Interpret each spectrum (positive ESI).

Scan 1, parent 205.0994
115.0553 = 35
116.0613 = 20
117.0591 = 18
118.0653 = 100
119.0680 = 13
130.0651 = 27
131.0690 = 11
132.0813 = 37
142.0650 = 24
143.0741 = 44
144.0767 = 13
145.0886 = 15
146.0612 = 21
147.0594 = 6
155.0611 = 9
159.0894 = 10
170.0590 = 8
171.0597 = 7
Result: Ion C11H13N2O2+, likely [M+H]+ of C11H12N2O2; structure open. Observed at 1.3 min.
Chance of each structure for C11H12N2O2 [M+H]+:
  Tryptophan, NC(Cc1c[nH]c2ccccc12)C(=O)O 0.30
  none of these 0.70
Assigned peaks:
  115.0553 C9H7+ loss of C2H6N2O2
  118.0653 C8H8N+ loss of C3H5NO2
  130.0651 C9H8N+ loss of C2H5NO2
  132.0813 C9H10N+ loss of C2H3NO2
  142.0650 C10H8N+ loss of CH5NO2
  146.0612 C9H8NO+ loss of C2H5NO
  155.0611 C10H7N2+ loss of CH6O2
  170.0590 C11H8NO+ loss of H2O + NH3

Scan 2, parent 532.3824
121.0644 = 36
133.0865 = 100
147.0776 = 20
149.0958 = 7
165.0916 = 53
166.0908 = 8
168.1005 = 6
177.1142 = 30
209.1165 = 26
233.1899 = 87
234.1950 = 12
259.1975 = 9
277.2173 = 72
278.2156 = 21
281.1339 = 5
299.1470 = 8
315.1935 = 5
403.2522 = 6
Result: The ion is C28H54NO8+. Observed at 11.8 min.
Assigned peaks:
  121.0644 C8H9O+
  149.0958 C10H13O+
  165.0916 C10H13O2+
  168.1005 C9H14NO2+
  209.1165 C12H17O3+
  233.1899 C16H25O+
  277.2173 C18H29O2+

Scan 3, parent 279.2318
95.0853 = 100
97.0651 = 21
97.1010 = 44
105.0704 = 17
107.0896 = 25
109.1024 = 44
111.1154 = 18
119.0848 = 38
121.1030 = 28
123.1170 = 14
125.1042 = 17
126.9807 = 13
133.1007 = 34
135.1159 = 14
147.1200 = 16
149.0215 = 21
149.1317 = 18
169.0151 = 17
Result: The ion is C18H31O2+. Observed at 12.0 min.
Assigned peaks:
  95.0853 C7H11+
  97.0651 C6H9O+
  97.1010 C7H13+
  105.0704 C8H9+
  109.1024 C8H13+
  111.1154 C8H15+
  119.0848 C9H11+
  121.1030 C9H13+
  123.1170 C9H15+
  133.1007 C10H13+
  135.1159 C10H15+
  149.1317 C11H17+

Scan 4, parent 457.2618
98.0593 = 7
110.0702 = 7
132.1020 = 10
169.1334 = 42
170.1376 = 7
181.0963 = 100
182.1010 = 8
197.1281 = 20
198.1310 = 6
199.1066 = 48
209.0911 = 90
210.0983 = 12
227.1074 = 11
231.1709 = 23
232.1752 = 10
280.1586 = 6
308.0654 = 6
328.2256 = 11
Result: Ion C21H37N4O7+, likely [M+H]+ of C21H36N4O7; structure open. Observed at 4.2 min.
Chance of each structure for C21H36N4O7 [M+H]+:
  CC(C)CC(NC(=O)C(NC(=O)C1CCCN1C(=O)C(N)CCC(=O)O)C(C)C)C(=O)O (in silico) 0.07
  CCC(C)C(NC(=O)C(NC(=O)C1CCCN1C(=O)C(N)CCC(=O)O)C(C)C)C(=O)O (in silico) 0.04
  none of these 0.89
Assigned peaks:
  98.0593 C5H8NO+
  110.0702 C5H8N3+
  132.1020 C6H14NO2+
  169.1334 C9H17N2O+
  181.0963 C9H13N2O2+
  197.1281 C10H17N2O2+
  199.1066 C9H15N2O3+
  209.0911 C10H13N2O3+
  210.0983 C7H16NO6+
  227.1074 C15H15O2+
  231.1709 C11H23N2O3+

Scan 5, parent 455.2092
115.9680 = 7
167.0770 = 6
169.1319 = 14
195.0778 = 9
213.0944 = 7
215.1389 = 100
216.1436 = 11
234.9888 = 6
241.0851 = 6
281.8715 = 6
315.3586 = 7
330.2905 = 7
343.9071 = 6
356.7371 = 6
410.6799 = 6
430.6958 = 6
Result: The ion is C20H31N4O8+. Observed at 2.9 min.
Chance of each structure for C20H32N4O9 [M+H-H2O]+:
  CC(C)C(NC(=O)C1CCCN1C(=O)C(CCC(=O)O)NC(=O)C(N)CCC(=O)O)C(=O)O (in silico) 0.21
  none of these 0.79
Assigned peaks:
  169.1319 C9H17N2O+
  195.0778 C9H11N2O3+
  215.1389 C10H19N2O3+
  241.0851 C15H13O3+

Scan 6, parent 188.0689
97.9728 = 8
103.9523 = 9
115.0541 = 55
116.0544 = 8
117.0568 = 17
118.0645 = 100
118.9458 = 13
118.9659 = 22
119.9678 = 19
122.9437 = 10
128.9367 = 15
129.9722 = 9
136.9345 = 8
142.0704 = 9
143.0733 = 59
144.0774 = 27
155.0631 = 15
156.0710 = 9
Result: The ion is C11H10NO2+. Observed at 1.4 min.
Assigned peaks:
  115.0541 C9H7+ loss of C2H3NO2
  118.0645 C8H8N+ loss of C3H2O2

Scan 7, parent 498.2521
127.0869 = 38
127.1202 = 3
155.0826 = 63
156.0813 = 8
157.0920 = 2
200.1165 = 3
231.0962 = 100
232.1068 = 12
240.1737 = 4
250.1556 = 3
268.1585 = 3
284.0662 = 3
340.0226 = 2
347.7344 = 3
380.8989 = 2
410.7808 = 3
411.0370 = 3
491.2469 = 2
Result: The ion is C22H36N5O8+. Observed at 3.6 min.
Assigned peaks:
  127.0869 C6H11N2O+
  155.0826 C7H11N2O2+
  156.0813 C11H10N+
  240.1737 C17H22N+

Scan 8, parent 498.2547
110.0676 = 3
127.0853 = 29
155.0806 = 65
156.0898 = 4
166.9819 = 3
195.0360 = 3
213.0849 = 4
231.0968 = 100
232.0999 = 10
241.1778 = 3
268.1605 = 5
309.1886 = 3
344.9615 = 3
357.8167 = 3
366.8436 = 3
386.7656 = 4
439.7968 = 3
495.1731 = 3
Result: Ion C22H36N5O8+, likely [M+H]+ of C22H35N5O8; structure open. Class: Polypeptides. Observed at 3.5 min.
Chance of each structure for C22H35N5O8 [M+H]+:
  CCC(C)C(NC(=O)C1CCCN1C(=O)CN)C(=O)N1CCCC1C(=O)NC(CC(=O)O)C(=O)O (in silico) 0.06
  CC(C)CC(NC(=O)C1CCCN1C(=O)CN)C(=O)N1CCCC1C(=O)NC(CC(=O)O)C(=O)O (in silico) 0.04
  none of these 0.90
Assigned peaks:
  155.0806 C7H11N2O2+
  231.0968 C9H15N2O5+
  268.1605 C8H22N5O5+

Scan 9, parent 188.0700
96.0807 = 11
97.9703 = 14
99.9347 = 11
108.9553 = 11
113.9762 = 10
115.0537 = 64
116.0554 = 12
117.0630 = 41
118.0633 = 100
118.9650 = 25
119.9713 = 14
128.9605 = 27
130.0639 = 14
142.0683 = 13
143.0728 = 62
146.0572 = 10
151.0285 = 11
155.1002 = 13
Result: The ion is C11H10NO2+. Observed at 1.4 min.
Assigned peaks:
  115.0537 C9H7+ loss of C2H3NO2
  118.0633 C8H8N+ loss of C3H2O2
  130.0639 C9H8N+ loss of C2H2O2

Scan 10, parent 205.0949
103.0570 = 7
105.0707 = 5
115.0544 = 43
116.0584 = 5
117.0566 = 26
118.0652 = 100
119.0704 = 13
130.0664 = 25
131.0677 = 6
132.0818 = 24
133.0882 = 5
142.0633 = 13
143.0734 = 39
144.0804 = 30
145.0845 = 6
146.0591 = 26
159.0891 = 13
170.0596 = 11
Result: Ion C11H13N2O2+, likely [M+H]+ of C11H12N2O2; structure open. Observed at 1.4 min.
Chance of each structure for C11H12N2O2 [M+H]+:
  Tryptophan, NC(Cc1c[nH]c2ccccc12)C(=O)O 0.30
  none of these 0.70
Assigned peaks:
  105.0707 C8H9+
  115.0544 C9H7+ loss of C2H6N2O2
  118.0652 C8H8N+ loss of C3H5NO2
  130.0664 C9H8N+ loss of C2H5NO2
  132.0818 C9H10N+ loss of C2H3NO2
  142.0633 C10H8N+ loss of CH5NO2
  144.0804 C10H10N+ loss of CH3NO2
  146.0591 C9H8NO+ loss of C2H5NO
  170.0596 C11H8NO+ loss of H2O + NH3

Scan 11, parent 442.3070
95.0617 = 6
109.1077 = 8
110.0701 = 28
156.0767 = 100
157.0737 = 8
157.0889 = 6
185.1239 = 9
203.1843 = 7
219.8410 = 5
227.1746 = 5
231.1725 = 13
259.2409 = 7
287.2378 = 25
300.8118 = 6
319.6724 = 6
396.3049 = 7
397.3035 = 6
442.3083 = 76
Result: The ion is C26H40N3O3+. Observed at 7.8 min.
Assigned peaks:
  95.0617 C5H7N2+
  110.0701 C5H8N3+
  156.0767 C6H10N3O2+
  227.1746 C12H23N2O2+
  287.2378 C20H31O+
  396.3049 C25H38N3O+ loss of CH2O2
  442.3083 precursor

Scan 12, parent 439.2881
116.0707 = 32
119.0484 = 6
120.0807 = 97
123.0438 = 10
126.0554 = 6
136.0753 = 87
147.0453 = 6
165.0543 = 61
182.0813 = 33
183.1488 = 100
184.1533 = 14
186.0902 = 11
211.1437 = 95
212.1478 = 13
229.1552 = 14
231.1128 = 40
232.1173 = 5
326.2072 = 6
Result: Ion C22H39N4O5+, likely [M+H]+ of C22H38N4O5; structure open. Observed at 5.1 min.
Assigned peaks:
  116.0707 C5H10NO2+
  119.0484 C8H7O+
  120.0807 C8H10N+
  123.0438 C7H7O2+
  126.0554 C6H8NO2+
  136.0753 C8H10NO+
  147.0453 C9H7O2+
  165.0543 C9H9O3+
  182.0813 C9H12NO3+
  183.1488 C10H19N2O+
  186.0902 C12H12NO+
  211.1437 C11H19N2O2+
  229.1552 C11H21N2O3+
  231.1128 C13H15N2O2+
  326.2072 C16H28N3O4+

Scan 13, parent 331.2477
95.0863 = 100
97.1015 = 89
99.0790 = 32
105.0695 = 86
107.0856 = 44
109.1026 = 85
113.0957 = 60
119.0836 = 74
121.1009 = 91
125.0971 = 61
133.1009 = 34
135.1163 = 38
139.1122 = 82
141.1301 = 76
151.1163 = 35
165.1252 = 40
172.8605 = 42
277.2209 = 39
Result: Ion C18H35O5+, likely [M+H]+ of C18H34O5; structure open. Observed at 8.4 min.
Assigned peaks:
  95.0863 C7H11+
  97.1015 C7H13+
  99.0790 C6H11O+
  105.0695 C8H9+
  107.0856 C8H11+
  109.1026 C8H13+
  113.0957 C7H13O+
  121.1009 C9H13+
  125.0971 C8H13O+
  133.1009 C10H13+
  135.1163 C10H15+
  139.1122 C9H15O+

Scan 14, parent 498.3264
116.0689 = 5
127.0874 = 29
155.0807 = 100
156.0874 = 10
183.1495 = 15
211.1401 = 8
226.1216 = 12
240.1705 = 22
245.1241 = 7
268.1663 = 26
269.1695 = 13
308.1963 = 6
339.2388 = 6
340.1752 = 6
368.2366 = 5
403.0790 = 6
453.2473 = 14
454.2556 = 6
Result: Ion C24H44N5O6+, likely [M+H]+ of C24H43N5O6; structure open. Observed at 5.3 min.
Assigned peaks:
  127.0874 C6H11N2O+
  155.0807 C7H11N2O2+
  156.0874 C5H10N5O+
  183.1495 C10H19N2O+
  211.1401 C6H19N4O4+
  226.1216 C15H16NO+
  240.1705 C12H22N3O2+
  245.1241 C9H17N4O4+
  268.1663 C13H22N3O3+
  269.1695 C10H25N2O6+
  339.2388 C17H31N4O3+
  340.1752 C17H26NO6+
  368.2366 C22H30N3O2+

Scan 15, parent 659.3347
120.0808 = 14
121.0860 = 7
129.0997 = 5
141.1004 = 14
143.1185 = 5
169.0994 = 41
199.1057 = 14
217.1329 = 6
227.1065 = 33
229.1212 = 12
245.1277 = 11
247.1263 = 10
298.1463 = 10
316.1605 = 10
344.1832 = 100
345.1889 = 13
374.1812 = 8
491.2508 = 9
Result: Ion C32H47N6O9+, likely [M+H]+ of C32H46N6O9; structure open. Observed at 5.3 min.
Chance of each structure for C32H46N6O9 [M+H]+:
  CC(N)C(=O)N1CCCC1C(=O)NC(Cc1ccccc1)C(=O)N1CCCC1C(=O)NC(CCC(=O)O)C(=O)NC(C(=O)O)C(C)C (in silico) 0.23
  none of these 0.77
Assigned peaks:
  120.0808 C8H10N+
  143.1185 C7H15N2O+
  169.0994 C13H13+
  217.1329 C13H17N2O+
  245.1277 C14H17N2O2+
  247.1263 C10H19N2O5+

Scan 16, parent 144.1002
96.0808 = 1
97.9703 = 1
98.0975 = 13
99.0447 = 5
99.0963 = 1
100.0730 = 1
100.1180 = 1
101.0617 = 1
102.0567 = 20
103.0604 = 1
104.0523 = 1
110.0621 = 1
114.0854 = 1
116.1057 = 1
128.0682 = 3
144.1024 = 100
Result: The ion is C7H14NO2+. Observed at 0.3 min.
Assigned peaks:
  98.0975 C6H12N+ loss of CH2O2
  99.0447 C5H7O2+ loss of C2H7N
  102.0567 C4H8NO2+ loss of C3H6
  144.1024 precursor

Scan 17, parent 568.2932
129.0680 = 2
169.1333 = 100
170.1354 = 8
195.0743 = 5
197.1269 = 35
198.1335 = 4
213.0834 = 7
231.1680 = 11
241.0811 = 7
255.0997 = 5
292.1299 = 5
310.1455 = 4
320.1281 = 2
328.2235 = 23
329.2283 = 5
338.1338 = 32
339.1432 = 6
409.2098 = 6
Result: Ion C26H42N5O9+, likely [M+H]+ of C26H41N5O9; structure open. Class: Polypeptides. Observed at 5.1 min.
Chance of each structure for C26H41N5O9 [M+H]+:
  CC(C)CC(NC(=O)C(NC(=O)C1CCCN1C(=O)C(CCC(=O)O)NC(=O)C1CCC(=O)N1)C(C)C)C(=O)O (in silico) 0.08
  CCC(C)C(NC(=O)C(NC(=O)C1CCCN1C(=O)C(CCC(=O)O)NC(=O)C1CCC(=O)N1)C(C)C)C(=O)O (in silico) 0.03
  none of these 0.89
Assigned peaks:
  169.1333 C9H17N2O+
  213.0834 C4H13N4O6+
  231.1680 C11H23N2O3+
  241.0811 C10H13N2O5+
  310.1455 C19H20NO3+

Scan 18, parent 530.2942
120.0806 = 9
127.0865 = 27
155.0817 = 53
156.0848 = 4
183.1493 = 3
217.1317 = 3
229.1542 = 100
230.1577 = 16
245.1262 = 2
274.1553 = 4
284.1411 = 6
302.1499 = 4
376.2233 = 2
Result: Ion C27H40N5O6+, likely [M+H]+ of C27H39N5O6; structure open. Class: Polypeptides. Observed at 5.7 min.
Chance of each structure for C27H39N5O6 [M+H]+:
  CCC(C)C(NC(=O)C1CCCN1C(=O)C(Cc1ccccc1)NC(=O)C1CCCN1C(=O)CN)C(=O)O 0.49
  CC(C)CC(NC(=O)C1CCCN1C(=O)C(Cc1ccccc1)NC(=O)C1CCCN1C(=O)CN)C(=O)O 0.21
  none of these 0.30
Assigned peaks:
  120.0806 C8H10N+
  127.0865 C6H11N2O+
  155.0817 C7H11N2O2+
  229.1542 C11H21N2O3+
  302.1499 C16H20N3O3+

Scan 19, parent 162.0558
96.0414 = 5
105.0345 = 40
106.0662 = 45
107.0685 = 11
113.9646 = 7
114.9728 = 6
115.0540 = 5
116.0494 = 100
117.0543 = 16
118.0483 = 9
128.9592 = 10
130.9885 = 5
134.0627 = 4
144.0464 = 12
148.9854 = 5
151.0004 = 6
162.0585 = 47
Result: Ion C9H8NO2+, likely [M+H]+ of C9H7NO2; structure open. Observed at 1.4 min.
Chance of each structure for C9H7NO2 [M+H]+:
  2,8-Quinolinediol, O=c1ccc2cccc(O)c2[nH]1 0.16
  3-hydroxy-1H-quinolin-2-one, O=c1[nH]c2ccccc2cc1O 0.05
  5-phenylisoxazol-3-ol, Oc1cc(-c2ccccc2)on1 0.04
  none of these 0.75
Assigned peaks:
  105.0345 C7H5O+ loss of C2H3NO
  106.0662 C7H8N+ loss of C2O2
  116.0494 C8H6N+ loss of CH2O2

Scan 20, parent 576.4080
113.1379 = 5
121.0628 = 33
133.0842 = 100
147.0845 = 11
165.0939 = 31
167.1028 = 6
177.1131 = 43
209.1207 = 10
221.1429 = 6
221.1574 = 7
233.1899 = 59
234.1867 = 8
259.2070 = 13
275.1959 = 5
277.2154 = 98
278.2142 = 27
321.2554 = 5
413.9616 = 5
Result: The ion is C30H58NO9+. Observed at 11.8 min.
Assigned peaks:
  133.0842 C6H13O3+
  177.1131 C8H17O4+
  233.1899 C16H25O+
  234.1867 C15H24NO+
  259.2070 C18H27O+
  277.2154 C18H29O2+
  278.2142 C17H28NO2+

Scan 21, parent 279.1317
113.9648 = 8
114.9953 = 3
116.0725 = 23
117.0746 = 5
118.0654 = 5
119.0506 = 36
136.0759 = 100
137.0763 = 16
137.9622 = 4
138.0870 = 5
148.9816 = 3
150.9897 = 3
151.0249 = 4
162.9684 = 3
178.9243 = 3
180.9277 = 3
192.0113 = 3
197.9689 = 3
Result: Ion C14H19N2O4+, likely [M+H]+ of C14H18N2O4; structure open. Observed at 1.0 min.
Assigned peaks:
  116.0725 C5H10NO2+
  118.0654 C8H8N+
  119.0506 C8H7O+
  136.0759 C8H10NO+

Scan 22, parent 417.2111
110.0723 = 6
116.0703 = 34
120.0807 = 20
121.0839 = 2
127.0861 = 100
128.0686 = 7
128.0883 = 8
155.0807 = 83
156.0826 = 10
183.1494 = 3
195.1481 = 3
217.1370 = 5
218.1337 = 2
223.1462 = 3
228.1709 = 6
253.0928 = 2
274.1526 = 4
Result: Ion C21H29N4O5+, likely [M+H]+ of C21H28N4O5; structure open. Observed at 4.4 min.
Chance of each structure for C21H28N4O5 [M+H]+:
  NCC(=O)N1CCCC1C(=O)NC(Cc1ccccc1)C(=O)N1CCCC1C(=O)O (in silico) 0.18
  none of these 0.82
Assigned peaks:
  110.0723 C5H8N3+
  116.0703 C5H10NO2+
  120.0807 C8H10N+
  127.0861 C6H11N2O+
  155.0807 C7H11N2O2+
  228.1709 C11H22N3O2+

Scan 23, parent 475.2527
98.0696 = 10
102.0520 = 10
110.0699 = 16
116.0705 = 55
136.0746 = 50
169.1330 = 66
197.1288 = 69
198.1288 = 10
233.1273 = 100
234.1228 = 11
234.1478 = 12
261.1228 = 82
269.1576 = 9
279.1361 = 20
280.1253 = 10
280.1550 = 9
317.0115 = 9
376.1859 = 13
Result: Ion C24H35N4O6+, likely [M+H]+ of C24H34N4O6; structure open. Class: Polypeptides. Observed at 4.1 min.
Chance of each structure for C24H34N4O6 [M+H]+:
  CC(C)C(N)C(=O)N1CCCC1C(=O)NC(Cc1ccc(O)cc1)C(=O)N1CCCC1C(=O)O (in silico) 0.23
  none of these 0.77
Assigned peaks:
  98.0696 C4H8N3+
  110.0699 C5H8N3+
  116.0705 C5H10NO2+
  136.0746 C8H10NO+
  169.1330 C9H17N2O+
  197.1288 C10H17N2O2+
  198.1288 C14H16N+
  234.1228 C12H16N3O2+
  234.1478 C14H20NO2+
  261.1228 C14H17N2O3+
  280.1550 C15H22NO4+
  376.1859 C19H26N3O5+ loss of C5H9NO

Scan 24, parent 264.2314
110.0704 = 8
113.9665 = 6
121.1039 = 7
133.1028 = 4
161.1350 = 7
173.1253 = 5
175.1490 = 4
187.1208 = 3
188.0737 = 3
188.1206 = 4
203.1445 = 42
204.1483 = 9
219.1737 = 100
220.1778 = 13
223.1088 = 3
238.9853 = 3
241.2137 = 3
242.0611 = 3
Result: The ion is C17H30NO+. Class: Benzene and substituted derivatives. Observed at 7.4 min.
Assigned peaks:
  219.1737 C15H23O+ loss of C2H7N

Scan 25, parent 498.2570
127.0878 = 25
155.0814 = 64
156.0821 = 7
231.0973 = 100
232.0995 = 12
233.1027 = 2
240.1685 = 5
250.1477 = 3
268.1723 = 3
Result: The ion is C22H36N5O8+. Observed at 3.7 min.
Assigned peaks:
  127.0878 C6H11N2O+
  155.0814 C7H11N2O2+
  231.0973 C9H15N2O5+

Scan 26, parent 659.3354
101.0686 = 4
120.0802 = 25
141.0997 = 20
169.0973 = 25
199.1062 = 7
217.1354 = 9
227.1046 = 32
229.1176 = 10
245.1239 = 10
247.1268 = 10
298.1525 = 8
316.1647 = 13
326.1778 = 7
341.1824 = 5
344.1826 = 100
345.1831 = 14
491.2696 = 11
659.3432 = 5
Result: Ion C32H47N6O9+, likely [M+H]+ of C32H46N6O9; structure open. Observed at 5.4 min.
Chance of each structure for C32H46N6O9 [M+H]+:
  CC(N)C(=O)N1CCCC1C(=O)NC(Cc1ccccc1)C(=O)N1CCCC1C(=O)NC(CCC(=O)O)C(=O)NC(C(=O)O)C(C)C (in silico) 0.23
  none of these 0.77
Assigned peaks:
  120.0802 C8H10N+
  169.0973 C8H13N2O2+
  217.1354 C13H17N2O+
  245.1239 C9H17N4O4+
  247.1268 C10H19N2O5+
  659.3432 precursor

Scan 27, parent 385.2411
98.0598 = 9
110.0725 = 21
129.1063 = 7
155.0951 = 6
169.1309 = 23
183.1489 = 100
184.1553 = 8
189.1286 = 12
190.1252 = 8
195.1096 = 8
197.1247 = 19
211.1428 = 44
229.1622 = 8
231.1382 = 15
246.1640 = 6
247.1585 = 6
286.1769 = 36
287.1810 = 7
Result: Ion C18H33N4O5+, likely [M+H]+ of C18H32N4O5; structure open. Observed at 3.2 min.
Chance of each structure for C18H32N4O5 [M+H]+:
  CC(C)CC(NC(=O)C1CCCN1C(=O)C(N)C(C)C)C(=O)NCC(=O)O (in silico) 0.17
  CCC(C)C(NC(=O)C1CCCN1C(=O)C(N)C(C)C)C(=O)NCC(=O)O (in silico) 0.05
  none of these 0.78
Assigned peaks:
  98.0598 C5H8NO+
  183.1489 C10H19N2O+
  189.1286 C13H17O+
  195.1096 C5H15N4O4+
  197.1247 C5H17N4O4+
  211.1428 C11H19N2O2+
  231.1382 C15H19O2+
  286.1769 C13H24N3O4+ loss of C5H9NO

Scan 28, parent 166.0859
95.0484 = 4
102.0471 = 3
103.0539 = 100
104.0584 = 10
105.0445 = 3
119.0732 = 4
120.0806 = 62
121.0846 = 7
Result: C9H11NO2, seen as [M+H]+; assigned to Phenylalanine, NC(Cc1ccccc1)C(=O)O. Class: Carboxylic acids and derivatives. Observed at 0.6 min.
Chance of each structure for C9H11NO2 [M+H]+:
  Phenylalanine, NC(Cc1ccccc1)C(=O)O 0.91
  none of these 0.09
Assigned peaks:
  103.0539 C8H7+ loss of CH5NO2
  120.0806 C8H10N+ phenylalanine immonium

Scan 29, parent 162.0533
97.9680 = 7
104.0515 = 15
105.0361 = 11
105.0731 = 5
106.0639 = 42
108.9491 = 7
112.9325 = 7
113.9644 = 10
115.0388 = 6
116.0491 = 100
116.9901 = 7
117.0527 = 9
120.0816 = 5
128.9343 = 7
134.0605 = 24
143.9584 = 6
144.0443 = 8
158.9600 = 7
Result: Ion C9H8NO2+, likely [M+H]+ of C9H7NO2; structure open. Observed at 1.3 min.
Chance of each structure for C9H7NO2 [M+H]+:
  Jineol, Oc1cnc2c(O)cccc2c1 0.10
  Quinoline-4,8-diol, Oc1ccnc2c(O)cccc12 0.10
  4,6-Dihydroxyquinoline, O=c1cc[nH]c2ccc(O)cc12 0.05
  none of these 0.75
Assigned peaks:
  106.0639 C7H8N+ loss of C2O2
  116.0491 C8H6N+ loss of CH2O2
  134.0605 C8H8NO+ loss of CO
  144.0443 C9H6NO+ loss of H2O

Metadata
Organism: Penicillium solitum
Acquired on: compact
Study design: Wild type and laeA regulator mutant Penicillium solitum were grown on cheese curd agar and extracted with acetonitrile. The design compares the secondary metabolite profiles of the mutant with wild type, with an uninoculated agar control.
Preparation in this study: Cultures grown on Cheese Curd Agar, extracted with acetonitrile, analysed by LC-MS/MS on a Bruker compact instrument.
Method: LC-MS/MS, Bruker compact
Extract: acetonitrile
Genotype: laeA knockout
Medium: Cheese Curd Agar
Project: 20200304 WT laeA P.solitum extracts
Accession: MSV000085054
